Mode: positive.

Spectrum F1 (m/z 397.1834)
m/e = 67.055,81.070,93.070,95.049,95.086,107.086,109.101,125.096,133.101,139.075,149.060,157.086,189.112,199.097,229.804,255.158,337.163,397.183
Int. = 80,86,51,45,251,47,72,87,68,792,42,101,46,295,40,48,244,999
annotation = C5H7+,C6H9+,C7H9+,C6H7O+,C7H11+,C8H11+,C8H13+,C8H13O+,C10H13+,C8H11O2+,C9H9O2+,C8H13O3+,C9H17O4+,C10H15O4+,-,C14H23O4+,C16H26NaO6+ (C2H4O2 lost),C18H30NaO8+ precursor
Annotation: Likely formula C18H30O8 ([M+Na]+, ion C18H30NaO8+). (p = 0.94). It comes off at 4.5 min.

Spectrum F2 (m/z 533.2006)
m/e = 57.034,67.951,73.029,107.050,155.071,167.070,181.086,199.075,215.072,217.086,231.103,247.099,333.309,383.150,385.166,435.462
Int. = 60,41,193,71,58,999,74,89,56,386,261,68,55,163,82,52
annotation = C3H5O+,-,C3H5O2+,C7H7O+,C8H11O3+,C9H11O3+,C10H13O3+,C13H11O2+,-,C13H13O3+,-,-,-,C22H23O6+,C22H25O6+,-
Annotation: Ion formula C27H33O11+; adduct and structure open. (p = 0.99). It comes off at 2.3 min.

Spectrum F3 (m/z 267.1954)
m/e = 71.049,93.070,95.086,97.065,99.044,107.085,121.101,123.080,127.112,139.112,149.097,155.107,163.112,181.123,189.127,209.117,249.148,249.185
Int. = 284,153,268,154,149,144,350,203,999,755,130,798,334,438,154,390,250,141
annotation = C4H7O+,C7H9+,C7H11+,C6H9O+,C5H7O2+,C8H11+,C9H13+,C8H11O+,C8H15O+,C9H15O+,C10H13O+,C9H15O2+,C11H15O+,C11H17O2+ (C5H10O lost),C13H17O+ (C3H10O2 lost),C12H17O3+ (C4H10 lost),-,C16H25O2+ (H2O lost)
Annotation: Ion formula C16H27O3+; adduct and structure open. (p = 0.99). It comes off at 3.7 min.

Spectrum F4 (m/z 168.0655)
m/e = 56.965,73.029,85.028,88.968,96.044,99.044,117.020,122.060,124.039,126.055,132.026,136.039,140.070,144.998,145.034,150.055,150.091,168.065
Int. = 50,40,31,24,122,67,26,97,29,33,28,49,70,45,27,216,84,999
annotation = -,C3H5O2+ (C5H5NO lost),C4H5O2+ (C4H5NO lost),-,C5H6NO+ (C3H4O2 lost),C5H7O2+ (C3H3NO lost),-,C7H8NO+ (CH2O2 lost),C6H6NO2+ (C2H4O lost),C6H8NO2+ (C2H2O lost),-,C7H6NO2+ (CH4O lost),C7H10NO2+ (CO lost),-,-,C8H8NO2+ (H2O lost),-,C8H10NO3+ precursor
Annotation: Ion formula C8H10NO3+; adduct and structure open. (p = 0.99). It comes off at 0.4 min.

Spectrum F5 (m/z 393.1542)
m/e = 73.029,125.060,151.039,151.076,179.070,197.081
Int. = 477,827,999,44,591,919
annotation = C3H5O2+,C7H9O2+,C8H7O3+,C9H11O2+,C10H11O3+,C10H13O4+
Annotation: Ion formula C20H25O8+; adduct and structure open. Class: Organooxygen compounds. (p = 1.00). It comes off at 2.4 min.

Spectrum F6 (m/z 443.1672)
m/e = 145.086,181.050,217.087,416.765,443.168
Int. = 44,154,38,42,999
annotation = C7H13O3+,C9H9O4+,-,-,C22H28NaO8+ precursor
Annotation: Ion formula C22H28NaO8+; adduct and structure open. Class: Prenol lipids. (p = 0.94). It comes off at 2.8 min.
Candidates for C22H28O8 [M+Na]+, with the chance of each: 12% Eupachinilide J, C=C1C(=O)OC2C=C(C)C(O)C(O)C=C(C)CC(OC(=O)C(C)=CCOC(C)=O)C12; 5% C=C1C(=O)OC2C=C(C)C(O)CC=C(CO)CC(OC(=O)C(=CC)COC(C)=O)C12; 83% other

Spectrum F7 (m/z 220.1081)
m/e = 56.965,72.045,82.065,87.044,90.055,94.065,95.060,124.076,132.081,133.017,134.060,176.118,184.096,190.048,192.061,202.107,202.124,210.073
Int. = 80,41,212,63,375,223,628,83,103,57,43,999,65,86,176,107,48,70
annotation = -,C3H6NO+,C5H8N+,C4H7O2+,C3H8NO2+,C6H8N+,C5H7N2+,C7H10NO+ (C4H4N2O lost),C9H10N+ (C2H4N2O2 lost),-,C8H8NO+ (C3H6N2O lost),C10H14N3+ (CO2 lost),-,-,-,-,-,-
Annotation: Likely formula C11H13N3O2 ([M+H]+, ion C11H14N3O2+). (p = 0.93). It comes off at 0.6 min.

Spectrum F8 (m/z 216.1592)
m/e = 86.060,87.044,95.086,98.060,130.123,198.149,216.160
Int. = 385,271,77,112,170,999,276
annotation = C4H8NO+,C4H7O2+,C7H11+,C5H8NO+,-,C11H20NO2+ (H2O lost),C11H22NO3+ precursor
Annotation: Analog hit: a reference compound | CCCCCC(O)C=CCNCCCC(=O)O | [M+H]+ | delta -28.0313 | -C2H4. Ion C11H22NO3+, neutral C11H21NO3. The scaffold is a hypothesis. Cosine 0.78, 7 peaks. It comes off at 2.0 min.

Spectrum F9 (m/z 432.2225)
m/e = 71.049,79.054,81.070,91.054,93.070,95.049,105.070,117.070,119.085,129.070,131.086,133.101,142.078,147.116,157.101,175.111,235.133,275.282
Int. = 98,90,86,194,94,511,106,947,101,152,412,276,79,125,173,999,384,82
annotation = C4H7O+,C6H7+,C6H9+,C7H7+,C7H9+,C6H7O+,C8H9+,C9H9+,C9H11+,C10H9+,C10H11+,C10H13+,-,C11H15+,C12H13+,C12H15O+,C14H19O3+,-
Annotation: Likely formula C20H30O9 ([M+NH4]+, ion C20H34NO9+). (p = 0.96). It comes off at 3.9 min.

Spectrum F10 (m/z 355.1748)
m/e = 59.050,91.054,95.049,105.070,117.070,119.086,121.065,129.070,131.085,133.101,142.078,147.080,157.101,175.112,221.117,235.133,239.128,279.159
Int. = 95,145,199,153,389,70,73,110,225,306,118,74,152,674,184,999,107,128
annotation = C3H7O+,C7H7+,C6H7O+,C8H9+,C9H9+,C9H11+,C8H9O+,C10H9+,C10H11+,C10H13+,C11H10+•,C10H11O+,C12H13+,C12H15O+,C13H17O3+,C14H19O3+,C13H19O4+,C16H23O4+ (C2H4O3 lost)
Annotation: Likely formula C18H26O7 ([M+H]+, ion C18H27O7+). (p = 0.95). It comes off at 3.9 min.

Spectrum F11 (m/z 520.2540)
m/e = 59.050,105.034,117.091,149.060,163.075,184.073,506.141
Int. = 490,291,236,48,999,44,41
annotation = C3H7O+,C7H5O+,C6H13O2+,C9H9O2+,C10H11O2+,-,-
Annotation: Likely formula C27H34O9 ([M+NH4]+, ion C27H38NO9+). Class: Benzene and substituted derivatives. (p = 0.93). It comes off at 5.1 min.

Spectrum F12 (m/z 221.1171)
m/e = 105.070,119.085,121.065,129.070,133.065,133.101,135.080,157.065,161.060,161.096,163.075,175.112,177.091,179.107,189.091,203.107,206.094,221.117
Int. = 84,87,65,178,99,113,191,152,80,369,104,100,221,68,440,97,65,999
annotation = C8H9+,C9H11+,C8H9O+,C10H9+ (C3H8O3 lost),C9H9O+ (C4H8O2 lost),C10H13+ (C3H4O3 lost),C9H11O+ (C4H6O2 lost),C11H9O+ (C2H8O2 lost),C10H9O2+ (C3H8O lost),C11H13O+ (C2H4O2 lost),C10H11O2+ (C3H6O lost),C12H15O+ (CH2O2 lost),C11H13O2+ (C2H4O lost),C11H15O2+ (C2H2O lost),C12H13O2+ (CH4O lost),C13H15O2+ (H2O lost),C12H14O3+•,C13H17O3+ precursor
Annotation: Ion formula C13H17O3+; adduct and structure open. (p = 0.99). It comes off at 2.7 min.

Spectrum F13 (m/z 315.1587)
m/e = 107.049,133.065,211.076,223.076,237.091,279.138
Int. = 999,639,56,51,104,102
annotation = C7H7O+,C9H9O+,C14H11O2+,-,C16H13O2+ (C3H10O2 lost),C19H19O2+ (2 H2O lost)
Annotation: Ion formula C19H23O4+; adduct and structure open. (p = 1.00). It comes off at 3.1 min.

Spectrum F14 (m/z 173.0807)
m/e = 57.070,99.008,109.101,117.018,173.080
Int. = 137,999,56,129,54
annotation = C4H9+,C4H3O3+ (C4H10O lost),-,C4H5O4+ (C4H8 lost),C8H13O4+ precursor
Annotation: Ion formula C8H13O4+; adduct and structure open. (p = 1.00). It comes off at 5.1 min.

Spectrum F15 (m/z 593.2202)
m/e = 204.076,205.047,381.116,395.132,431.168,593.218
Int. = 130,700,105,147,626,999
annotation = C10H13NaO3+•,C9H10NaO4+,C16H22NaO9+,C17H24NaO9+,C21H28NaO8+,C27H38NaO13+ precursor
Annotation: Likely formula C27H38O13 ([M+Na]+, ion C27H38NaO13+). (p = 0.99). It comes off at 2.4 min.
Candidates for C27H38O13 [M+Na]+, with the chance of each: 14% COc1cc(CCCO)ccc1OC(CO)C(O)c1cc(OC)c(OC2OC(CO)C(O)C(O)C2O)c(OC)c1 (in silico); 86% other

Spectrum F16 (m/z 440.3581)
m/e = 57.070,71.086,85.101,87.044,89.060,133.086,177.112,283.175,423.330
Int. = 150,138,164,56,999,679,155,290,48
annotation = C4H9+,C5H11+,C6H13+,C4H7O2+,C4H9O2+,C6H13O3+,C8H17O4+,C12H27O7+,-
Annotation: Likely formula C22H46O7 ([M+NH4]+, ion C22H50NO7+). Class: Organooxygen compounds. (p = 0.96). It comes off at 5.3 min.
Candidates for C22H46O7 [M+NH4]+, with the chance of each: 45% CCCCCCCCCCOCCOCCOCCOCCOCCOCCO; 6% CC(C)CCCCCCCOCCOCCOCCOCCOCCOCCO; 49% other

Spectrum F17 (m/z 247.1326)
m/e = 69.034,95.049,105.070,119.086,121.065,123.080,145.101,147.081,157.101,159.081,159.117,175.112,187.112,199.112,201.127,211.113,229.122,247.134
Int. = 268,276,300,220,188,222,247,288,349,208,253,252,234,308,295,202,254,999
annotation = C4H5O+,C6H7O+,C8H9+,C9H11+,C8H9O+,C8H11O+,C11H13+,C10H11O+,C12H13+ (C3H6O3 lost),C11H11O+ (C4H8O2 lost),C12H15+ (C3H4O3 lost),C12H15O+ (C3H4O2 lost),C13H15O+ (C2H4O2 lost),C14H15O+ (CH4O2 lost),C14H17O+ (CH2O2 lost),-,C15H17O2+ (H2O lost),C15H19O3+ precursor
Annotation: Ion formula C15H19O3+; adduct and structure open. Class: Prenol lipids. (p = 1.00). It comes off at 1.4 min.

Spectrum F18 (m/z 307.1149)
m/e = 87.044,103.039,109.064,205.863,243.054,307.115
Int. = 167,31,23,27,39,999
annotation = C4H7O2+,C4H7O3+,C7H9O+,-,-,C14H20NaO6+ precursor
Annotation: Ion formula C14H20NaO6+; adduct and structure open. (p = 0.92). It comes off at 2.1 min.

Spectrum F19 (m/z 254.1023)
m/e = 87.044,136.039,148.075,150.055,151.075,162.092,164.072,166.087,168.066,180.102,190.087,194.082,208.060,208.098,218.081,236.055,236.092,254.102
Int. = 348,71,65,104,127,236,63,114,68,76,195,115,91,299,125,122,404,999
annotation = C4H7O2+,C7H6NO2+,C9H10NO+,C8H8NO2+,C9H11O2+,C10H12NO+ (C2H4O4 lost),C9H10NO2+ (C3H6O3 lost),C9H12NO2+ (C3H4O3 lost),C8H10NO3+ (C4H6O2 lost),C10H14NO2+ (C2H2O3 lost),C11H12NO2+ (CH2O2 + H2O lost),C10H12NO3+ (C2H4O2 lost),C10H10NO4+ (C2H6O lost),-,C12H12NO3+ (2 H2O lost),-,C12H14NO4+ (H2O lost),C12H16NO5+ precursor
Annotation: Ion formula C12H16NO5+; adduct and structure open. (p = 0.99). It comes off at 0.5 min.
Candidates for C12H15NO5 [M+H]+, with the chance of each: 11% O=C(O)CCCN1C(=O)C2C3CCC(O3)C2C1=O; 89% other

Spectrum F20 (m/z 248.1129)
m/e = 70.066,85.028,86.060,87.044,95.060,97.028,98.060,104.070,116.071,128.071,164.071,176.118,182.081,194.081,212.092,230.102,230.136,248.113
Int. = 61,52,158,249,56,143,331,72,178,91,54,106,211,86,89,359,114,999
annotation = C4H8N+,C4H5O2+,C4H8NO+,C4H7O2+,-,C5H5O2+,C5H8NO+,C4H10NO2+,C5H10NO2+,C6H10NO2+,C9H10NO2+ (CH8O4 lost),-,C9H12NO3+ (CH6O3 lost),C10H12NO3+ (3 H2O lost),C10H14NO4+ (2 H2O lost),C10H16NO5+ (H2O lost),-,C10H18NO6+ precursor
Annotation: Ion formula C10H18NO6+; adduct and structure open. Class: Carboxylic acids and derivatives. (p = 1.00). It comes off at 0.4 min.

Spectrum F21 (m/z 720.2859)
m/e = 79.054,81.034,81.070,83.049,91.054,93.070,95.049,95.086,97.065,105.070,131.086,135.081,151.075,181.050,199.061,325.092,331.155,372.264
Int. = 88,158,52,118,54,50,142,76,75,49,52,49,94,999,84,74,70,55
annotation = C6H7+,C5H5O+,C6H9+,C5H7O+,C7H7+,C7H9+,C6H7O+,C7H11+,C6H9O+,C8H9+,C10H11+,C9H11O+,C9H11O2+,C9H9O4+,C9H11O5+,C15H17O8+,C19H23O5+,-
Annotation: Likely formula C35H42O15 ([M+NH4]+, ion C35H46NO15+). (p = 0.97). It comes off at 3.3 min.

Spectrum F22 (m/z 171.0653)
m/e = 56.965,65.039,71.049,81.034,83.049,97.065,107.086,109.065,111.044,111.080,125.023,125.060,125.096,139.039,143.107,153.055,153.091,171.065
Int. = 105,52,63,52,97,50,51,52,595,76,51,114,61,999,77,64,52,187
annotation = -,C5H5+,-,-,C5H7O+ (C3H4O3 lost),C6H9O+ (C2H2O3 lost),-,C7H9O+ (CH2O3 lost),C6H7O2+ (C2H4O2 lost),-,-,C7H9O2+ (CH2O2 lost),-,C7H7O3+ (CH4O lost),-,C8H9O3+ (H2O lost),-,C8H11O4+ precursor
Annotation: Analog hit: 3,4-Dihydroxymandelic acid | O=C(O)C(O)c1ccc(O)c(O)c1 | [M+H-H2O]+ | delta +4.0313 | +H4. Ion formula C8H11O4+. The formula is firmer than the structure. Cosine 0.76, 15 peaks. It comes off at 0.5 min.

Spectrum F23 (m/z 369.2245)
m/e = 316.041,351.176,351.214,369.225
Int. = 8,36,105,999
annotation = -,-,C18H32NaO5+ (H2O lost),C18H34NaO6+ precursor
Annotation: Ion formula C18H34NaO6+; adduct and structure open. (p = 0.92). It comes off at 2.4 min.

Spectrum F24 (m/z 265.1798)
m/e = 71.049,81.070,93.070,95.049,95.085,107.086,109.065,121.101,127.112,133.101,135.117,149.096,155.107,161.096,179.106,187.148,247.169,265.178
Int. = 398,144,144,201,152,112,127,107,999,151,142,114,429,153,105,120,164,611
annotation = C4H7O+,C6H9+,C7H9+,C6H7O+,C7H11+,C8H11+,C7H9O+,C9H13+,C8H15O+,C10H13+,C10H15+,C10H13O+,C9H15O2+,C11H13O+,C11H15O2+ (C5H10O lost),C14H19+ (C2H6O3 lost),C16H23O2+ (H2O lost),C16H25O3+ precursor
Annotation: Ion formula C16H25O3+; adduct and structure open. (p = 0.98). It comes off at 3.7 min.

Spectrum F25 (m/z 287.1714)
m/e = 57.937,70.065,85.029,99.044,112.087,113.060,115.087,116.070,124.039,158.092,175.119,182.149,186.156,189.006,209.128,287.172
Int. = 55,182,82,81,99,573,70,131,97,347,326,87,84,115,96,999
annotation = -,C4H8N+,C4H5O2+,C5H7O2+,C5H10N3+,C6H9O2+,C5H11N2O+,C5H10NO2+,C6H6NO2+,C6H12N3O2+,C6H15N4O2+,-,-,-,C11H17N2O2+ (CH6N2O2 lost),C12H23N4O4+ precursor
Annotation: Likely formula C12H22N4O4 ([M+H]+, ion C12H23N4O4+). Class: Carboxylic acids and derivatives. (p = 0.94). It comes off at 0.5 min.
Candidates for C12H22N4O4 [M+H]+, with the chance of each: 12% CC(=O)CCCC(=O)NC(CCCNC(=N)N)C(=O)O (in silico); 5% CC(=CC(=O)NC(CCCNC(=N)N)C(=O)O)CCO (in silico); 83% other

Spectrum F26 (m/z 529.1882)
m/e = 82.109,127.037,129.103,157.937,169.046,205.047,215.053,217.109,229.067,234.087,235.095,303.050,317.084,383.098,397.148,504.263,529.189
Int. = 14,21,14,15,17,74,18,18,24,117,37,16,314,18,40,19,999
annotation = -,C4H8NaO3+,-,-,C6H10NaO4+,C9H10NaO4+,C7H12NaO6+,-,C8H14NaO6+,C11H15NaO4+•,C11H16NaO4+,-,C11H18NaO9+,-,C17H26NaO9+,-,C22H34NaO13+ precursor
Annotation: Likely formula C22H34O13 ([M+Na]+, ion C22H34NaO13+). (p = 0.91). It comes off at 2.1 min.

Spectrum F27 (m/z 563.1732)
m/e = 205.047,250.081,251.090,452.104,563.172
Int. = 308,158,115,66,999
annotation = C9H10NaO4+,C11H15NaO5+•,C11H16NaO5+,-,C25H32NaO13+ precursor
Annotation: Likely formula C25H32O13 ([M+Na]+, ion C25H32NaO13+). (p = 0.94). It comes off at 2.5 min.

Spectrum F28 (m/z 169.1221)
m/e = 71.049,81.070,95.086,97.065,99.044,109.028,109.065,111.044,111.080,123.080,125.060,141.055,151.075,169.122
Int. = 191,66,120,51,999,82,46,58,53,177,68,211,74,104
annotation = C4H7O+ (C6H10O lost),C6H9+ (C4H8O2 lost),C7H11+ (C3H6O2 lost),C6H9O+ (C4H8O lost),C5H7O2+ (C5H10 lost),-,C7H9O+ (C3H8O lost),C6H7O2+ (C4H10 lost),C7H11O+ (C3H6O lost),C8H11O+ (C2H6O lost),C7H9O2+ (C3H8 lost),-,-,C10H17O2+ precursor
Annotation: Ion formula C10H17O2+; adduct and structure open. (p = 1.00). It comes off at 2.1 min.

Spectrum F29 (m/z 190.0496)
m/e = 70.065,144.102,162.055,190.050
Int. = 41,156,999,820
annotation = -,-,C9H8NO2+ (CO lost),C10H8NO3+ precursor
Annotation: Likely formula C10H7NO3 ([M+H]+, ion C10H8NO3+). Class: Quinolines and derivatives. (p = 1.00). It comes off at 0.4 min.
Candidates for C10H7NO3 [M+H]+, with the chance of each: 30% Kynurenic acid, O=C(O)c1cc(=O)c2ccccc2[nH]1; 4% 8-hydroxy-2-quinolinecarboxylic acid, O=C(O)c1ccc2cccc(O)c2n1; 66% other

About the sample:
Source: Homo sapiens
MS platform: Q Exactive
Preparation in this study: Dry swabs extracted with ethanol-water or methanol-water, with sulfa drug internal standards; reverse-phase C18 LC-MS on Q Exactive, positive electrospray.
This injection: treatment: bacteriophage therapy with antibiotics; extract: ethanol-water (1:1); clinical group: Staphylococcus aureus device infection; time: day 32; method: C18 reverse phase, positive ESI, Q Exactive; material: nasal cavity swab
Data set: Bacteriophage
